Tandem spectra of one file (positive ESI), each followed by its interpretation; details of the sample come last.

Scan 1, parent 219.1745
119.0855:4[C9H11+] 128.0563:3 173.0592:6 191.0703:5 202.1100:3 203.1433:26[C14H19O+ (CH4 lost)] 219.1744:100[precursor]
Which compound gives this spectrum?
Ion formula C15H23O+; adduct and structure open. It comes off at 849 s.

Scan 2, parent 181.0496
67.0550:3[C5H7+] 68.9977:3[C3HO2+] 79.0548:39[C6H7+] 81.0704:19[C6H9+ (C3O4 lost)] 83.0497:6[C5H7O+ (C4H2O3 lost)] 89.0390:5[C7H5+ (C2H4O4 lost)] 91.0547:100[C7H7+ (C2H2O4 lost)] 93.0703:5[C7H9+ (C2O4 lost)] 95.0496:16[C6H7O+ (C3H2O3 lost)] 97.0653:16 99.0558:8 107.0495:40[C7H7O+ (C2H2O3 lost)] 109.0651:18[C7H9O+ (C2O3 lost)] 117.0338:8[C8H5O+ (CH2O2 + H2O lost)] 119.0494:21 125.0599:11[C7H9O2+ (C2O2 lost)] 135.0442:55[C8H7O2+ (CH2O2 lost)] 137.0599:5[C8H9O2+ (CO2 lost)] 145.0285:56 153.0546:9[C8H9O3+ (CO lost)] 163.0389:25[C9H7O3+ (H2O lost)] 181.0496:39[precursor]
What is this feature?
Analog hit: Cantharidin | CC12C(=O)OC(=O)C1(C)C1CCC2O1 | [M+H]+ | delta -16.0313 | -CH4. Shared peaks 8, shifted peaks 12. Ion C9H9O4+, neutral C9H8O4. The formula is firmer than the structure. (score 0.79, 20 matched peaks). It comes off at 848 s.

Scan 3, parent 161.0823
52.0189:4[C3H2N+] 54.0346:15[C3H4N+] 66.0346:7[C4H4N+ (C4H5N3 lost)] 67.0298:10[C3H3N2+ (C5H6N2 lost)] 68.0501:51[C4H6N+ (C4H3N3 lost)] 69.0454:9[C3H5N2+ (C5H4N2 lost)] 79.0297:37[C4H3N2+ (C4H6N2 lost)] 92.0500:8[C6H6N+ (C2H3N3 lost)] 93.0452:78[C5H5N2+ (C3H4N2 lost)] 95.0608:18[C5H7N2+ (C3H2N2 lost)] 96.0448:24 107.0607:7[C6H7N2+ (C2H2N2 lost)] 108.0560:6[C5H6N3+ (C3H3N lost)] 111.0559:6 119.0606:19[C7H7N2+ (CH2N2 lost)] 120.0558:95[C6H6N3+ (C2H3N lost)] 121.0637:27[C6H7N3+•] 132.9689:6 133.0647:18[C7H7N3+•] 134.0714:23[C7H8N3+ (HCN lost)] 136.0510:5 161.0824:100[precursor]
What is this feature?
Ion formula C8H9N4+; adduct and structure open. It comes off at 858 s.

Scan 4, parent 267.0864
73.0474:28 91.0578:20 121.0648:11[C8H9O+] 131.0855:11[C10H11+] 137.0600:11[C8H9O2+] 147.0807:19[C10H11O+] 149.0970:19[C10H13O+] 161.0596:29[C10H9O2+] 175.0754:100[C11H11O2+ (C2H4O4 lost)] 193.0859:33[C11H13O3+ (C2H2O3 lost)] 203.0699:35[C12H11O3+ (CH2O2 + H2O lost)] 203.8790:10 220.8638:31 221.0803:61 229.0027:10 236.0527:10 249.0518:21 249.0774:10[C13H13O5+ (H2O lost)] 262.9991:11
Identity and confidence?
Likely formula C13H14O6 ([M+H]+, ion C13H15O6+). It comes off at 854 s.
Ranked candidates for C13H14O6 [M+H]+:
- CC1=CC(C2CC(=O)OC2O)CC2C(=O)OC(=O)C12: 12%
- CC1CC2(CC(=O)OC(=O)C2)CC2C(=O)OC(=O)C12: 4%
- none of these: 84%

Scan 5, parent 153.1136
69.0705:6[C5H9+ (C2H4N4 lost)] 70.0658:14[C4H8N+ (C3H5N3 lost)] 72.0811:7[C4H10N+ (C3H3N3 lost)] 79.0548:49 81.0704:32 83.0494:9 91.0546:5 95.0493:5 95.0607:7[C5H7N2+ (C2H6N2 lost)] 97.0652:28 107.0495:22 109.0650:44 110.0717:13[C5H8N3+ (C2H5N lost)] 111.0442:5 111.0798:10 111.0919:10[C6H11N2+ (CH2N2 lost)] 112.0872:28[C5H10N3+ (C2H3N lost)] 125.0598:15 126.1027:7[C6H12N3+ (HCN lost)] 135.0445:9 136.0871:11[C7H10N3+ (NH3 lost)] 153.1134:100[precursor]
What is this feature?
Ion formula C7H13N4+; adduct and structure open. It comes off at 853 s.

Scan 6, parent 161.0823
54.0346:11[C3H4N+] 66.0344:7[C4H4N+ (C4H5N3 lost)] 67.0297:8[C3H3N2+ (C5H6N2 lost)] 68.0501:56[C4H6N+ (C4H3N3 lost)] 69.0454:9[C3H5N2+ (C5H4N2 lost)] 79.0296:49[C4H3N2+ (C4H6N2 lost)] 92.0499:7[C6H6N+ (C2H3N3 lost)] 93.0452:69[C5H5N2+ (C3H4N2 lost)] 95.0609:15[C5H7N2+ (C3H2N2 lost)] 96.0449:20 107.0605:6[C6H7N2+ (C2H2N2 lost)] 111.0556:7 116.9747:6 119.0609:15[C7H7N2+ (CH2N2 lost)] 120.0559:100[C6H6N3+ (C2H3N lost)] 121.0636:29[C6H7N3+•] 132.9692:17 133.0646:28[C7H7N3+•] 134.0716:21[C7H8N3+ (HCN lost)] 134.9857:6 150.9802:8 161.0821:95[precursor]
What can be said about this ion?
Ion formula C8H9N4+; adduct and structure open. It comes off at 847 s.

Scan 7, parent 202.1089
68.0501:2 93.0450:5[C5H5N2+] 95.0606:2 120.0556:13[C6H6N3+ (C4H6N2 lost)] 121.0633:3 134.0711:3 161.0822:100[C8H9N4+ (C2H3N lost)] 179.0925:12 202.1081:11[precursor]
Best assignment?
Ion formula C10H12N5+; adduct and structure open. It comes off at 849 s.

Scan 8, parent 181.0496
67.0548:3[C5H7+] 68.9977:3[C3HO2+] 79.0548:43[C6H7+] 81.0704:22[C6H9+ (C3O4 lost)] 83.0497:7[C5H7O+ (C4H2O3 lost)] 89.0389:4[C7H5+ (C2H4O4 lost)] 91.0547:100[C7H7+ (C2H2O4 lost)] 93.0704:4[C7H9+ (C2O4 lost)] 95.0497:18[C6H7O+ (C3H2O3 lost)] 97.0652:17 107.0495:43[C7H7O+ (C2H2O3 lost)] 109.0651:17[C7H9O+ (C2O3 lost)] 117.0337:10[C8H5O+ (CH2O2 + H2O lost)] 119.0495:19 125.0599:12[C7H9O2+ (C2O2 lost)] 135.0441:55[C8H7O2+ (CH2O2 lost)] 137.0596:4[C8H9O2+ (CO2 lost)] 145.0284:55 153.0548:10[C8H9O3+ (CO lost)] 153.9803:3 163.0388:25[C9H7O3+ (H2O lost)] 181.0495:39[precursor]
Best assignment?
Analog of Cantharidin (CC12C(=O)OC(=O)C1(C)C1CCC2O1); mass difference -16.0313, -CH4. 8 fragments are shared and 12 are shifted. Ion C9H9O4+, neutral C9H8O4. The formula is firmer than the structure. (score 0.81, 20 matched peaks). It comes off at 854 s.

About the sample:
Acquired on: Q Exactive
Method: LC-MS/MS positive mode, Q Exactive
Run type: blank
Title: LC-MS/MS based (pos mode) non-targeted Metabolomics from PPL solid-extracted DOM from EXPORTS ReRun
Tags: dom, EXPORTS, Marine Metabolomics
